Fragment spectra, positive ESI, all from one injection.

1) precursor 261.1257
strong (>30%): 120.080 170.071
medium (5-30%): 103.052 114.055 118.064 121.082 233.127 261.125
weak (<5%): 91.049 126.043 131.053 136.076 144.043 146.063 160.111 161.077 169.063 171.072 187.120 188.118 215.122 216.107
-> Tentative: cyclo(Phe-4-Hyp) (C14H16N2O3, [M+H]+), C1(O)CC2C(=O)NC(Cc3ccccc3)C(=O)N2C1, or a close isomer. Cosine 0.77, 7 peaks. Observed at 1.5 min.
Fragment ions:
103.052 = C3H7N2O2+
114.055 = C5H8NO2+
120.080 = C8H10N+
233.127 = C13H17N2O2+ loss of CO
261.125 = precursor

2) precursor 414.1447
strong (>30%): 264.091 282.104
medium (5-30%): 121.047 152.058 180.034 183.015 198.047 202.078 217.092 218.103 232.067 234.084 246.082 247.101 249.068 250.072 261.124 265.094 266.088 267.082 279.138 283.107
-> Ion C16H24N5O6S+, likely [M+H]+ of C16H23N5O6S; structure open. Observed at 1.6 min.
Fragment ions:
183.015 = C5H3N4O4+
217.092 = C7H13N4O4+
234.084 = C6H12N5O5+
266.088 = C10H12N5O4+
282.104 = C11H16N5O2S+

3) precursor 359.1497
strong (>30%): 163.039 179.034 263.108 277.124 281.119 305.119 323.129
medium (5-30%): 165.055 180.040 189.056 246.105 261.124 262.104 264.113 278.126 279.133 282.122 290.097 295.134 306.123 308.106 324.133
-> Ion C20H23O6+, likely [M+H]+ of C20H22O6; structure open. Observed at 1.8 min.
Chance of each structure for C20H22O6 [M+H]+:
32% COc1cccc2c1C(O)C1(O)C=CC3=C(C(=O)CC(C)(O)C3)C1C2O
13% COc1cccc2c1C(O)C1(O)C=CC3=C(C(=O)CC(C)C3O)C1C2O
55% something else
Fragment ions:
163.039 = C9H7O3+
165.055 = C9H9O3+
179.034 = C9H7O4+
189.056 = C11H9O3+
263.108 = C18H15O2+ loss of C2H8O4
277.124 = C19H17O2+ loss of CH6O4
281.119 = C18H17O3+ loss of C2H6O3
295.134 = C19H19O3+ loss of CH2O2 + H2O
305.119 = C20H17O3+ loss of 3 H2O
323.129 = C20H19O4+ loss of 2 H2O

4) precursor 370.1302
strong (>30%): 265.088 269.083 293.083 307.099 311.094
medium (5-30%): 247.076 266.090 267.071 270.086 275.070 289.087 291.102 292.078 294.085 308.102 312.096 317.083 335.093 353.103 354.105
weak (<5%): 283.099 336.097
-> Ion C20H20NO6+, likely [M+H]+ of C20H19NO6; structure open. Observed at 1.9 min.
Fragment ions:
247.076 = C17H11O2+
265.088 = C17H13O3+
275.070 = C18H11O3+ loss of C2H9NO3
289.087 = C19H13O3+ loss of CH7NO3
291.102 = C19H15O3+ loss of CH5NO3
293.083 = C18H13O4+ loss of C2H7NO2
307.099 = C19H15O4+ loss of CH5NO2
311.094 = C18H15O5+ loss of C2H5NO
317.083 = C20H13O4+ loss of 2 H2O + NH3
335.093 = C20H15O5+ loss of H2O + NH3
353.103 = C20H17O6+ loss of NH3

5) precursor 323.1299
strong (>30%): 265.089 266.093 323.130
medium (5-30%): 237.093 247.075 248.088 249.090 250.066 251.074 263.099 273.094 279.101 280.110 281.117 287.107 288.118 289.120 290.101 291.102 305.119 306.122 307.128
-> Ion formula C20H19O4+; adduct and structure open. Observed at 1.9 min.
Fragment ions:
237.093 = C16H13O2+ loss of C4H6O2
247.075 = C17H11O2+ loss of C3H8O2
249.090 = C17H13O2+ loss of C3H6O2
265.089 = C17H13O3+ loss of C3H6O
273.094 = C19H13O2+ loss of CH6O2
279.101 = C18H15O3+ loss of C2H4O
281.117 = C18H17O3+ loss of C2H2O
287.107 = C20H15O2+ loss of 2 H2O
291.102 = C19H15O3+ loss of CH4O
305.119 = C20H17O3+ loss of H2O
323.130 = precursor

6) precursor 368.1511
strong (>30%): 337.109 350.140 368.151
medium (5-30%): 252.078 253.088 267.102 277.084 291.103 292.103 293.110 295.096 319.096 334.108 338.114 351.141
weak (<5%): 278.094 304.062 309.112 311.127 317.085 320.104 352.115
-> Tentative composition C21H22NO5+. Observed at 2.2 min.
Fragment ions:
253.088 = C16H13O3+
267.102 = C17H15O3+
277.084 = C18H13O3+ loss of C3H9NO2
278.094 = C21H12N+ loss of H10O5
291.103 = C19H15O3+ loss of C2H7NO2
295.096 = C18H15O4+ loss of C3H7NO
309.112 = C19H17O4+ loss of C2H5NO
311.127 = C19H19O4+ loss of C2H3NO
319.096 = C20H15O4+ loss of CH7NO
334.108 = C20H16NO4+ loss of CH6O
337.109 = C20H17O5+ loss of CH5N
350.140 = C21H20NO4+ loss of H2O
352.115 = C20H18NO5+ loss of CH4
368.151 = precursor

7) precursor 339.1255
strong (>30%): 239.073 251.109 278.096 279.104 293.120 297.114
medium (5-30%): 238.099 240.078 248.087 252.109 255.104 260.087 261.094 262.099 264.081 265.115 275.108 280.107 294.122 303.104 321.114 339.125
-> Ion C20H19O5+, likely [M+H]+ of C20H18O5; structure open. Observed at 2.2 min.
Chance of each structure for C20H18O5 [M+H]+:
33% COc1cccc2c1C1Oc3ccc4c(c3C2O1)C(=O)CC(C)(O)C4
8% COc1cccc2c1C1OC2C23OC12C=CC1=C3C(=O)CC(C)(O)C1
7% 12-deoxo-12-hydroxy-8-O-methyltetrangomycin, COc1cccc2c1C(=O)c1ccc3c(c1C2O)C(=O)CC(C)(O)C3
52% something else
Fragment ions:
251.109 = C17H15O2+ loss of C3H4O3
255.104 = C16H15O3+ loss of C4H4O2
261.094 = C18H13O2+ loss of C2H6O3
275.108 = C19H15O2+ loss of CH2O2 + H2O
279.104 = C18H15O3+ loss of C2H4O2
293.120 = C19H17O3+ loss of CH2O2
297.114 = C18H17O4+ loss of C2H2O
303.104 = C20H15O3+ loss of 2 H2O
321.114 = C20H17O4+ loss of H2O
339.125 = precursor

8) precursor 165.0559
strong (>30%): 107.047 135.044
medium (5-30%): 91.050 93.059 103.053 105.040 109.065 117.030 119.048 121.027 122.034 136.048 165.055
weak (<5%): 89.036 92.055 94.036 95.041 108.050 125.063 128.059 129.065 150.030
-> Ion formula C9H9O3+; adduct and structure open. Observed at 2.2 min.
Fragment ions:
103.053 = C8H7+ loss of CH2O3
109.065 = C7H9O+ loss of C2O2
119.048 = C8H7O+ loss of CH2O2
121.027 = C7H5O2+ loss of C2H4O
135.044 = C8H7O2+ loss of CH2O
165.055 = precursor

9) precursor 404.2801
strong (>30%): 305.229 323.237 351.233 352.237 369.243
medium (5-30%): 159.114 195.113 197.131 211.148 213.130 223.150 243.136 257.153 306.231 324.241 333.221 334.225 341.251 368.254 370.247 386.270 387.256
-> Ion formula C24H38NO4+; adduct and structure open. Observed at 2.6 min.
Chance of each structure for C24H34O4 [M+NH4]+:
27% 3,12-Dioxo-5beta-chol-14-en-24-oic Acid, CC(CCC(=O)O)C1CC=C2C3CCC4CC(=O)CCC4(C)C3CC(=O)C21C
73% something else
Fragment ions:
197.131 = C15H17+
211.148 = C16H19+
243.136 = C16H19O2+
257.153 = C17H21O2+
305.229 = C23H29+ loss of CH9NO4
323.237 = C23H31O+ loss of CH7NO3
333.221 = C24H29O+ loss of H9NO3
341.251 = C23H33O2+ loss of CH5NO2
351.233 = C24H31O2+ loss of 2 H2O + NH3
368.254 = C24H34NO2+ loss of 2 H2O
369.243 = C24H33O3+ loss of H2O + NH3
386.270 = C24H36NO3+ loss of H2O
387.256 = C24H35O4+ loss of NH3

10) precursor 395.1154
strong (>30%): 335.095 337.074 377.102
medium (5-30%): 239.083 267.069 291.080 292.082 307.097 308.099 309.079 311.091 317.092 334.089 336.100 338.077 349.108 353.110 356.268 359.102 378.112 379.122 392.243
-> Ion C22H19O7+, likely [M+H]+ of C22H18O7; structure open. Observed at 2.7 min.
Chance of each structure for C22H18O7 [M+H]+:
12% COc1cccc2c1C(=O)c1c(cc3c(c1O)C(=O)CC(O)(CC(C)=O)C3)C2=O (in silico)
88% something else
Fragment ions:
239.083 = C19H11+
307.097 = C19H15O4+ loss of C3H4O3
309.079 = C18H13O5+ loss of C4H6O2
311.091 = C18H15O5+ loss of C4H4O2
335.095 = C20H15O5+ loss of C2H4O2
337.074 = C19H13O6+ loss of C3H6O
349.108 = C21H17O5+ loss of CH2O2
377.102 = C22H17O6+ loss of H2O

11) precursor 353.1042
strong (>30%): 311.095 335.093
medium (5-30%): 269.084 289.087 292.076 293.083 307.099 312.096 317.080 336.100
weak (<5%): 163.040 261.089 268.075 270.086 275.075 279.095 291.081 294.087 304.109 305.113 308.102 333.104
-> Tentative: 3,6-dihydroxy-8-methoxy-3-methyl-2,4-dihydrobenzo[a]anthracene-1,7,12-trione (C20H16O6, [M+H]+), COc1cccc2c1C(=O)c1c(O)cc3c(c1C2=O)C(=O)CC(C)(O)C3, or a close isomer. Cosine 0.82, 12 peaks. Observed at 2.8 min.
Fragment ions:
261.089 = C18H13O2+ loss of C2H4O4
269.084 = C16H13O4+ loss of C4H4O2
289.087 = C19H13O3+ loss of CH2O2 + H2O
293.083 = C18H13O4+ loss of C2H4O2
307.099 = C19H15O4+ loss of CH2O2
311.095 = C18H15O5+ loss of C2H2O
317.080 = C20H13O4+ loss of 2 H2O
335.093 = C20H15O5+ loss of H2O

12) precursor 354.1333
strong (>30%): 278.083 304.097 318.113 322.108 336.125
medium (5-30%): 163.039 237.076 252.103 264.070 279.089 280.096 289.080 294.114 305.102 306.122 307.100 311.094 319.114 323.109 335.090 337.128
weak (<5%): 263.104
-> The ion is best explained as C20H20NO5+. Observed at 2.8 min.
Fragment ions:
163.039 = C9H7O3+
237.076 = C12H13O5+
252.103 = C16H14NO2+
263.104 = C18H15O2+ loss of C2H5NO3
278.083 = C17H12NO3+ loss of C3H8O2
280.096 = C17H14NO3+ loss of C3H6O2
294.114 = C18H16NO3+ loss of C2H4O2
304.097 = C19H14NO3+ loss of CH6O2
307.100 = C19H15O4+ loss of CH5NO
311.094 = C18H15O5+ loss of C2H5N
318.113 = C20H16NO3+ loss of 2 H2O
322.108 = C19H16NO4+ loss of CH4O
336.125 = C20H18NO4+ loss of H2O

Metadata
Species: Streptomyces sp. QL37
Mass spectrometer: microTOF LC
Study design: Extracts of Streptomyces sp. QL37 wild type, lug gene mutants and strains with lug genes expressed from an ermE promoter were grown on MM and R5 media and analysed alongside media controls and a lugdunomycin standard. The design tests the role of lug genes in lugdunomycin production.
Preparation in this study: Culture extracts diluted 1:10 and analysed by microTOF LC-MS; media controls diluted 1:10 or 1:100.
Medium: R5 medium
Genotype: wild type
Title: Streptomyces species QL37 standards
